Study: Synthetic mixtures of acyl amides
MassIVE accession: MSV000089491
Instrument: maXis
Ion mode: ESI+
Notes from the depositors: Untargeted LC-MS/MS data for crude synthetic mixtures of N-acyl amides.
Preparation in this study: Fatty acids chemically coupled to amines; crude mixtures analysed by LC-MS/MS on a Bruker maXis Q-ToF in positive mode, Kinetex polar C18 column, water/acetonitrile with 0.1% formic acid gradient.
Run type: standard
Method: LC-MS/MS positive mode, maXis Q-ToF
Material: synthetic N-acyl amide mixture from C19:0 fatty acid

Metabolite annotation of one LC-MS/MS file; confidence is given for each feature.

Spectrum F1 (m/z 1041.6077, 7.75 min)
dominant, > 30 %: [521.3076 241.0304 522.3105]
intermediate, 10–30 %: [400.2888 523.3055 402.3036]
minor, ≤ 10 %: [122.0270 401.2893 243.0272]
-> Unknown.

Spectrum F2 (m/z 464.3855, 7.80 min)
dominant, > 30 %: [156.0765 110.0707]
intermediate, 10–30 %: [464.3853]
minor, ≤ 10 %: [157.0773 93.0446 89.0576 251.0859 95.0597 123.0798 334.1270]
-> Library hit: His-C21:0; C27H49N3O3; [M+H]+; CCCCCCCCCCCCCCCCCCCCC(=O)NC(Cc1ncc[nH]1)C(=O)O. Chain isomers are possible.
Annotated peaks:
93.0446 C5H5N2+
95.0597 C5H7N2+
110.0707 C5H8N3+
156.0765 C6H10N3O2+
464.3853 C27H50N3O3+ precursor

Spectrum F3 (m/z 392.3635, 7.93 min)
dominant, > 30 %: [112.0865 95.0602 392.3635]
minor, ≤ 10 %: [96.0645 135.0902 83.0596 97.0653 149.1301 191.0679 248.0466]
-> Ion C24H46N3O+, likely [M+H]+ of C24H45N3O; structure open. Class: Fatty Acyls. Estimated probability 0.98.
Annotated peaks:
83.0596 C4H7N2+
95.0602 C5H7N2+
112.0865 C5H10N3+
392.3635 C24H46N3O+ precursor

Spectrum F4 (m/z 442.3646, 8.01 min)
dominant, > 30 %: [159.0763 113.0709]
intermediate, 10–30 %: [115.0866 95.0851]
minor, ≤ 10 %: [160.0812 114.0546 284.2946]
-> Ion C24H48N3O4+, likely [M+H]+ of C24H47N3O4; structure open. Class: Carboxylic acids and derivatives. Estimated probability 0.87.
Annotated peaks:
95.0851 C7H11+
113.0709 C5H9N2O+
114.0546 C5H8NO2+
115.0866 C5H11N2O+
159.0763 C6H11N2O3+
284.2946 C18H38NO+

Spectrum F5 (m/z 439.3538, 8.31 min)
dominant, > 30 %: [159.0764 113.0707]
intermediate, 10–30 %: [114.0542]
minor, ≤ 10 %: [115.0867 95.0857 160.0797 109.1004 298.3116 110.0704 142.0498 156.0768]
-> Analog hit: Asn-C19:0 | CCCCCCCCCCCCCCCCCCC(=O)NC(CC(N)=O)C(=O)O | [M+H]+ | delta +26.0157 | +C2H2. Ion C25H47N2O4+, neutral C25H46N2O4. Likely change: C2H2 more (two carbons and a double bond). The scaffold is a hypothesis.
Annotated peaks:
95.0857 C7H11+
109.1004 C8H13+
113.0707 C5H9N2O+
114.0542 C5H8NO2+
142.0498 C6H8NO3+
159.0764 C6H11N2O3+

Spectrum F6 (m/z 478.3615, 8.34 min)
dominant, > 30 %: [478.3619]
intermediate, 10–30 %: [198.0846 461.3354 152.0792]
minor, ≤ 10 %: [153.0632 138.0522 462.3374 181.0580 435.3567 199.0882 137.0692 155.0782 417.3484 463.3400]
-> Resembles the [M+Na]+ spectrum of Citrulline-C15:0 (CCCCCCCCCCCCCCC(=O)NC(CCCNC(N)=O)C(=O)O, m/z 422.2989); the precursor differs by +C4H8. So [M+Na]+ of C25H49N3O4. Treat the relationship as a lead only.
Annotated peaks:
137.0692 C5H10N2NaO+
138.0522 C5H9NNaO2+
152.0792 C5H11N3NaO+
153.0632 C5H10N2NaO2+
155.0782 C5H12N2NaO2+
181.0580 C6H10N2NaO3+
198.0846 C6H13N3NaO3+
435.3567 C24H48N2NaO3+ (HNCO lost)
461.3354 C25H46N2NaO4+ (NH3 lost)
478.3619 C25H49N3NaO4+ precursor

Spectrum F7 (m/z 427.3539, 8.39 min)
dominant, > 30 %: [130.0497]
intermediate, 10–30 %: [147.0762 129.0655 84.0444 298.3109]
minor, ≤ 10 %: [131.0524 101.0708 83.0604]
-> The ion is C24H47N2O4+. Class: Carboxylic acids and derivatives. Estimated probability 1.00.
Annotated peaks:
83.0604 C4H7N2+
84.0444 C4H6NO+
101.0708 C4H9N2O+
129.0655 C5H9N2O2+
130.0497 C5H8NO3+
147.0762 C5H11N2O3+
298.3109 C19H40NO+

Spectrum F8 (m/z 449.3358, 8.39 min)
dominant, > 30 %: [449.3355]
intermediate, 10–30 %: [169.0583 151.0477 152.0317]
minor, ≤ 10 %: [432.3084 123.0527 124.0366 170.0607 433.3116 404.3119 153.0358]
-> Ion C24H46N2NaO4+, likely [M+Na]+ of C24H46N2O4; structure open. Class: Carboxylic acids and derivatives. Estimated probability 0.99.
Annotated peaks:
123.0527 C4H8N2NaO+
124.0366 C4H7NNaO2+
151.0477 C5H8N2NaO2+
152.0317 C5H7NNaO3+
169.0583 C5H10N2NaO3+
404.3119 C23H43NNaO3+ (CH3NO lost)
432.3084 C24H43NNaO4+ (NH3 lost)
449.3355 C24H46N2NaO4+ precursor
Candidates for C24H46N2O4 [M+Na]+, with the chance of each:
5-amino-2-(nonadecanoylamino)-5-oxopentanoic acid, CCCCCCCCCCCCCCCCCCC(=O)NC(CCC(N)=O)C(=O)O (in silico): 0.19
none of these: 0.81

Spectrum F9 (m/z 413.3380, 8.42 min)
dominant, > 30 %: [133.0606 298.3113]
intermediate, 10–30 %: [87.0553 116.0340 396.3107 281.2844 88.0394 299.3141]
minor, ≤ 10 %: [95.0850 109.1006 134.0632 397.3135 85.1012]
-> Neutral formula C23H44N2O4 ([M+H]+); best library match Asn-C19:0, SMILES CCCCCCCCCCCCCCCCCCC(=O)NC(CC(N)=O)C(=O)O. Branching and double-bond position are not determined by this spectrum.
Annotated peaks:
85.1012 C6H13+
87.0553 C3H7N2O+
88.0394 C3H6NO2+
95.0850 C7H11+
109.1006 C8H13+
116.0340 C4H6NO3+
133.0606 C4H9N2O3+
281.2844 C19H37O+
298.3113 C19H40NO+
396.3107 C23H42NO4+ (NH3 lost)

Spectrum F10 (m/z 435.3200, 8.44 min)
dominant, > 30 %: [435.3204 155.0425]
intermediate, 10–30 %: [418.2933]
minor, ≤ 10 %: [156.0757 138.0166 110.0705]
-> Ion C23H44N2NaO4+, likely [M+Na]+ of C23H44N2O4; structure open. Class: Carboxylic acids and derivatives. Another ion of the same compound would help confirm this. Estimated probability 0.92.
Annotated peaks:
138.0166 C4H5NNaO3+
155.0425 C4H8N2NaO3+
418.2933 C23H41NNaO4+ (NH3 lost)
435.3204 C23H44N2NaO4+ precursor

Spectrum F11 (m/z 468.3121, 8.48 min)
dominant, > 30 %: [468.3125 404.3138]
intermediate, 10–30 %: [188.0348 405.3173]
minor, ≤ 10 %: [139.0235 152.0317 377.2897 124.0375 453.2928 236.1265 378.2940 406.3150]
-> Ion C24H47NNaO4S+, likely [M+Na]+ of C24H47NO4S; structure open. Class: Carboxylic acids and derivatives. Estimated probability 0.91.
Annotated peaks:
124.0375 C4H7NNaO2+
152.0317 C5H7NNaO3+
404.3138 C23H43NNaO3+ (CH4OS lost)
468.3125 C24H47NNaO4S+ precursor
Candidates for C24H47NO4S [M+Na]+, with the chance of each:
CCCCCCCCCCCCCCCCCCC(=O)NC(CCS(C)=O)C(=O)O (in silico): 0.13
none of these: 0.87

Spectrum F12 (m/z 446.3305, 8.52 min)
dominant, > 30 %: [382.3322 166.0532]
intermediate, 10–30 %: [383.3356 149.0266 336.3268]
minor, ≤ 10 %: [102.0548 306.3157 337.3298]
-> Ion C24H48NO4S+, likely [M+H]+ of C24H47NO4S; structure open. Class: Carboxylic acids and derivatives. Estimated probability 0.99.
Annotated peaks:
102.0548 C4H8NO2+
149.0266 C5H9O3S+
166.0532 C5H12NO3S+
306.3157 C21H40N+
336.3268 C22H42NO+
382.3322 C23H44NO3+ (CH4OS lost)
Candidates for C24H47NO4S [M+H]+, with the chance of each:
CCCCCCCCCCCCCCCCCCC(=O)NC(CCS(C)=O)C(=O)O (in silico): 0.17
none of these: 0.83

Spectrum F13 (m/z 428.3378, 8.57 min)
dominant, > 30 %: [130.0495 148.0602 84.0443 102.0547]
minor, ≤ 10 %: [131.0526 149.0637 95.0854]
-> Putatively Glu-C19:0 (C24H45NO5, [M+H]+): CCCCCCCCCCCCCCCCCCC(=O)NC(CCC(=O)O)C(=O)O Chain, branch and double-bond positions are not determined.
Annotated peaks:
84.0443 C4H6NO+
95.0854 C7H11+
102.0547 C4H8NO2+
130.0495 C5H8NO3+
148.0602 C5H10NO4+

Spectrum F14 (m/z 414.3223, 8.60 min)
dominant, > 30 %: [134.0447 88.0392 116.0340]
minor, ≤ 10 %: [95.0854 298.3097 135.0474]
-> The ion is C23H44NO5+. Class: Carboxylic acids and derivatives. Estimated probability 1.00.
Annotated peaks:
88.0392 C3H6NO2+
95.0854 C7H11+
116.0340 C4H6NO3+
134.0447 C4H8NO4+
298.3097 C19H40NO+

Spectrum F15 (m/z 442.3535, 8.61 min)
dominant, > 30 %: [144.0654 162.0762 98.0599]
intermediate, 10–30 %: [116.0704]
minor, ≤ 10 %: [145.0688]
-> The ion is C25H48NO5+. Estimated probability 1.00.
Annotated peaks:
98.0599 C5H8NO+
116.0704 C5H10NO2+
144.0654 C6H10NO3+
162.0762 C6H12NO4+

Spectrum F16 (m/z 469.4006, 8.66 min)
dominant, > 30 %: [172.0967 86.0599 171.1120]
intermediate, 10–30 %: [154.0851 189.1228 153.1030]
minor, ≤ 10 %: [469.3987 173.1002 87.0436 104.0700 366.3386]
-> Tentative composition C27H53N2O4+. Estimated probability 0.70.
Annotated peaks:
86.0599 C4H8NO+
87.0436 C4H7O2+
104.0700 C4H10NO2+
154.0851 C8H12NO2+
171.1120 C8H15N2O2+
172.0967 C8H14NO3+
189.1228 C8H17N2O3+
469.3987 C27H53N2O4+ precursor

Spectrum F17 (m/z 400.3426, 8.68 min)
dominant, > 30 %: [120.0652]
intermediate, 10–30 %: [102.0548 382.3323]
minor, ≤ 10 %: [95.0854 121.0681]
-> C23H45NO4, [M+H]+, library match (level 2). SMILES CCCCCCCCCCCCCCCCCCC(=O)NC(C(=O)O)C(C)O Branching and double-bond position are not determined by this spectrum.
Annotated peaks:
95.0854 C7H11+
102.0548 C4H8NO2+
120.0652 C4H10NO3+
382.3323 C23H44NO3+ (H2O lost)

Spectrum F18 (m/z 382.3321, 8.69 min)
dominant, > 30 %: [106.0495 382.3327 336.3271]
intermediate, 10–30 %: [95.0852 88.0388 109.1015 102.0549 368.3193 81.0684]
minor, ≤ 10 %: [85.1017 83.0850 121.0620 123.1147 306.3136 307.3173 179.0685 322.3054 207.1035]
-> The ion is C23H44NO3+. Class: Carboxylic acids and derivatives. Estimated probability 0.99.
Annotated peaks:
83.0850 C6H11+
85.1017 C6H13+
88.0388 C3H6NO2+
95.0852 C7H11+
102.0549 C4H8NO2+
106.0495 C3H8NO3+
109.1015 C8H13+
306.3136 C21H40N+ (C2H4O3 lost)
336.3271 C22H42NO+ (CH2O2 lost)
382.3327 C23H44NO3+ precursor

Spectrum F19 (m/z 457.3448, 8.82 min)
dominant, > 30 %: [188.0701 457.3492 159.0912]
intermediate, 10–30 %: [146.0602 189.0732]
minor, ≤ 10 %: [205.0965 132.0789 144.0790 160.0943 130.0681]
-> C28H44N2O3, [M+H]+, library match (level 2). SMILES CCCCCCCCCCCCCCCCC(=O)NC(Cc1c[nH]c2ccccc12)C(=O)O Branching and double-bond position are not determined by this spectrum.
Annotated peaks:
146.0602 C9H8NO+
159.0912 C10H11N2+
188.0701 C11H10NO2+
205.0965 C11H13N2O2+

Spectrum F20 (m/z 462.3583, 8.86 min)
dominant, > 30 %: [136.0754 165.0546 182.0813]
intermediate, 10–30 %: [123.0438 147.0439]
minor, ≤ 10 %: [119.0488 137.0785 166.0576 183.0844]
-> The ion is C28H48NO4+. Class: Carboxylic acids and derivatives. Estimated probability 1.00.
Annotated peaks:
119.0488 C8H7O+
123.0438 C7H7O2+
136.0754 C8H10NO+
147.0439 C9H7O2+
165.0546 C9H9O3+
182.0813 C9H12NO3+

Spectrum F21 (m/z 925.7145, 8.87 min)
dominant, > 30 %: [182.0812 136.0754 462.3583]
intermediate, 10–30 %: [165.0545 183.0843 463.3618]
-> Unassigned.

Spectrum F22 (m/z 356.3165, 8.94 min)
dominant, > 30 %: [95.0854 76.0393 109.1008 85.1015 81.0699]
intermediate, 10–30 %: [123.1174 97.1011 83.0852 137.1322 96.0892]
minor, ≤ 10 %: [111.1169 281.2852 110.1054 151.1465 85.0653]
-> The ion is C21H42NO3+. Class: Carboxylic acids and derivatives. Estimated probability 1.00.
Annotated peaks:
76.0393 C2H6NO2+
81.0699 C6H9+
83.0852 C6H11+
85.0653 C5H9O+
85.1015 C6H13+
95.0854 C7H11+
97.1011 C7H13+
109.1008 C8H13+
111.1169 C8H15+
123.1174 C9H15+
137.1322 C10H17+

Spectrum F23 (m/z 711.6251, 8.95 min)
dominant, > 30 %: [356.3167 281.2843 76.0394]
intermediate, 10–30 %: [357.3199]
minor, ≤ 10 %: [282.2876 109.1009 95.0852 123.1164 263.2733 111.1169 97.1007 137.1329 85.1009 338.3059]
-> The ion is C42H83N2O6+. Class: Carboxylic acids and derivatives. Estimated probability 0.97.
Annotated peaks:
76.0394 C2H6NO2+
85.1009 C6H13+
95.0852 C7H11+
97.1007 C7H13+
109.1009 C8H13+
111.1169 C8H15+
123.1164 C9H15+
137.1329 C10H17+
263.2733 C19H35+
281.2843 C19H37O+
338.3059 C21H40NO2+
356.3167 C21H42NO3+

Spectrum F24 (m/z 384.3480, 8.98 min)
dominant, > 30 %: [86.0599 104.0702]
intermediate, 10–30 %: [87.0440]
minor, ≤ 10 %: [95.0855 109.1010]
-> The ion is C23H46NO3+. Class: Fatty Acyls. Estimated probability 1.00.
Annotated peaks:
86.0599 C4H8NO+
87.0440 C4H7O2+
95.0855 C7H11+
104.0702 C4H10NO2+
109.1010 C8H13+

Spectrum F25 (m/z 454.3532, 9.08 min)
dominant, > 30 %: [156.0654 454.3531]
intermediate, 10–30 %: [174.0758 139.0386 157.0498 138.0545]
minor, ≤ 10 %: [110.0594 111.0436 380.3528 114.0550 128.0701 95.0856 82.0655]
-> Tentative composition C26H48NO5+. Estimated probability 0.54.
Annotated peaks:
82.0655 C5H8N+
95.0856 C7H11+
110.0594 C6H8NO+
111.0436 C6H7O2+
114.0550 C5H8NO2+
128.0701 C6H10NO2+
138.0545 C7H8NO2+
139.0386 C7H7O3+
156.0654 C7H10NO3+
157.0498 C7H9O4+
174.0758 C7H12NO4+
380.3528 C24H46NO2+ (C2H2O3 lost)
454.3531 C26H48NO5+ precursor

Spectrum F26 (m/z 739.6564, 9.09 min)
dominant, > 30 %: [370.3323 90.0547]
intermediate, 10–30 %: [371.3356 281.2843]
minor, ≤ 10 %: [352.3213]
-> The ion is C44H87N2O6+. Class: Carboxylic acids and derivatives. Estimated probability 0.97.
Annotated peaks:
90.0547 C3H8NO2+
281.2843 C19H37O+
352.3213 C22H42NO2+
370.3323 C22H44NO3+

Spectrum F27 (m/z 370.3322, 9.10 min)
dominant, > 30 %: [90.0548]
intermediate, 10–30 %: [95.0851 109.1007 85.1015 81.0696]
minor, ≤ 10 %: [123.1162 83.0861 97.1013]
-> The ion is C22H44NO3+. Class: Carboxylic acids and derivatives. Estimated probability 1.00.
Annotated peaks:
81.0696 C6H9+
83.0861 C6H11+
85.1015 C6H13+
90.0548 C3H8NO2+
95.0851 C7H11+
97.1013 C7H13+
109.1007 C8H13+
123.1162 C9H15+

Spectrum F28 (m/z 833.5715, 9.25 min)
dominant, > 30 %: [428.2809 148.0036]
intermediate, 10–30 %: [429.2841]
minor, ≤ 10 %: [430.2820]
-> No annotation.

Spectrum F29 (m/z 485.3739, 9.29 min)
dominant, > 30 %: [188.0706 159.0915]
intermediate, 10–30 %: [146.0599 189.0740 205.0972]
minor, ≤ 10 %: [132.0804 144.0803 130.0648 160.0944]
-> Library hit: CCCCCCCCCCCCCCCCCCC(=O)NC(Cc1c[nH]c2ccccc12)C(=O)O; C30H48N2O3; [M+H]+. Chain, branch and double-bond positions are not determined.
Annotated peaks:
130.0648 C9H8N+
132.0804 C9H10N+
144.0803 C10H10N+
146.0599 C9H8NO+
159.0915 C10H11N2+
188.0706 C11H10NO2+
205.0972 C11H13N2O2+
